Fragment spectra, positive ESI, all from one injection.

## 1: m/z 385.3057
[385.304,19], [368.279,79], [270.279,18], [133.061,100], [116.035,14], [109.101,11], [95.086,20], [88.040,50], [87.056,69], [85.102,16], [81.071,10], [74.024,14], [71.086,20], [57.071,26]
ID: Level 3: C21H40N2O4 | [M+H]+ | CCCCCCCCCCCCCCCCC(=O)NC(CC(N)=O)C(=O)O or isomer Chain isomers are possible. CE 27.5.

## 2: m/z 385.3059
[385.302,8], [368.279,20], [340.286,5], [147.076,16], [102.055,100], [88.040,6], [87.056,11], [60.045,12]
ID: Likely formula C21H40N2O4 ([M+H]+, ion C21H41N2O4+). Class: Carboxylic acids and derivatives. Estimated probability 0.94. CE 27.5.
Ranked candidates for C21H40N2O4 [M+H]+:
  CCCCCCCCCCCCCCCC(=O)NC(CC(N)=O)C(=O)OC (in silico): 18%
  4-amino-2-(heptadecanoylamino)-4-oxobutanoic acid, CCCCCCCCCCCCCCCCC(=O)NC(CC(N)=O)C(=O)O (in silico): 3%
  something else: 79%

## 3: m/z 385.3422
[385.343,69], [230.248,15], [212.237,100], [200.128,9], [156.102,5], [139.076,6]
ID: Likely formula C22H44N2O3 ([M+H]+, ion C22H45N2O3+). Class: Fatty Acyls. Estimated probability 0.97. CE 27.5.

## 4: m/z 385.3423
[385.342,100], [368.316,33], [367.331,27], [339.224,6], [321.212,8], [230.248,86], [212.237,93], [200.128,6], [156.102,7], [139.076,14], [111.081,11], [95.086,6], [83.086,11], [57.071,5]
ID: Likely formula C22H44N2O3 ([M+H]+, ion C22H45N2O3+). Class: Fatty Acyls. Estimated probability 0.95. CE 27.5.

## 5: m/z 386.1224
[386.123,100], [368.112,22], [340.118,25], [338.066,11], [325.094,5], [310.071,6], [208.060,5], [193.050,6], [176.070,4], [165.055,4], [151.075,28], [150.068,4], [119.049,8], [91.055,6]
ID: Peaks explained: 368.112 C20H18NO6+, 340.118 C19H18NO5+, 338.066 C18H12NO6+, 151.075 C9H11O2+, 119.049 C8H7O+, 91.055 C7H7+. Level 3: related to the [M+H]+ ion of chilenine, COc1ccc2c(c1OC)C(=O)N1CCc3cc4c(cc3C(=O)C21O)OCO4, with +H2 (+2.0157 Da). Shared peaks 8, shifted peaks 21. Likely C20H19NO7, observed as [M+H]+. Probably two more hydrogens (a reduced form); the site is not known. The scaffold is a hypothesis. CE 27.5.

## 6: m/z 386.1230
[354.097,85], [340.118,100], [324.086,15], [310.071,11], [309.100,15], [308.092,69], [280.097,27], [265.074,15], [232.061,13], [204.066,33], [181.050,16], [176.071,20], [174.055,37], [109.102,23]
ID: Main product ions: 354.097 C19H16NO6+, 340.118 C19H18NO5+, 308.092 C18H14NO4+, 174.055 C10H8NO2+. Likely formula C20H19NO7 ([M+H]+, ion C20H20NO7+). Estimated probability 0.73. CE 27.5.

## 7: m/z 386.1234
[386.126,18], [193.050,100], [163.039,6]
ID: Assigned ions: 193.050 C10H9O4+, 163.039 C9H7O3+. Composition C20H20NO7+; not identified further. Estimated probability 0.99. CE 27.5.

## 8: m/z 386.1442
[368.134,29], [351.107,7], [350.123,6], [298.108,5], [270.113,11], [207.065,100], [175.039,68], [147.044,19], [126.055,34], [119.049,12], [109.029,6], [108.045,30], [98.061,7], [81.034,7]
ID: Fragment formulas: 368.134 C17H22NO8+, 207.065 C11H11O4+, 175.039 C10H7O3+, 147.044 C9H7O2+, 126.055 C6H8NO2+, 108.045 C6H6NO+. Likely formula C17H23NO9 ([M+H]+, ion C17H24NO9+). Class: Cinnamic acids and derivatives. Estimated probability 0.92. CE 27.5.

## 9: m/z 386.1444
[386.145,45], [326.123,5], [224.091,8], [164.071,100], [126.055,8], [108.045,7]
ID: Assigned ions: 224.091 C11H14NO4+, 164.071 C9H10NO2+, 126.055 C6H8NO2+. Tentative composition C17H24NO9+. Estimated probability 0.77. CE 27.5.

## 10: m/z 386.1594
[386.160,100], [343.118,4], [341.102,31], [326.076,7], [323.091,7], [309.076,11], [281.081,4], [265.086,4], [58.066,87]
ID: Fragments: 341.102 C19H17O6+, 323.091 C19H15O5+, 309.076 C18H13O5+, 281.081 C17H13O4+, 265.086 C17H13O3+, 58.066 C3H8N+. Composition C21H24NO6+; not identified further. Estimated probability 0.93. CE 27.5.

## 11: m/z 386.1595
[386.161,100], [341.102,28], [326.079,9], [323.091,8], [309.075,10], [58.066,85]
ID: Main product ions: 341.102 C19H17O6+, 323.091 C19H15O5+, 309.075 C18H13O5+, 58.066 C3H8N+. Composition C21H24NO6+; not identified further. Estimated probability 0.93. CE 27.5.

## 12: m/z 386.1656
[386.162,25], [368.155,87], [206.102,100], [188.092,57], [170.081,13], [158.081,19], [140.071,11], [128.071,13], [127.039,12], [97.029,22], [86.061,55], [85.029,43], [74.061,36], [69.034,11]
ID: Peaks explained: 368.155 C14H26NO10+, 206.102 C8H16NO5+, 188.092 C8H14NO4+, 86.061 C4H8NO+. Likely formula C14H27NO11 ([M+H]+, ion C14H28NO11+). Estimated probability 0.97. CE 27.5.

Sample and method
Study organism: Coptis chinensis
Acquired on: Q Exactive
Project: Reference metabolome of Coptis chinensis, several tissues, redundant spectra removed
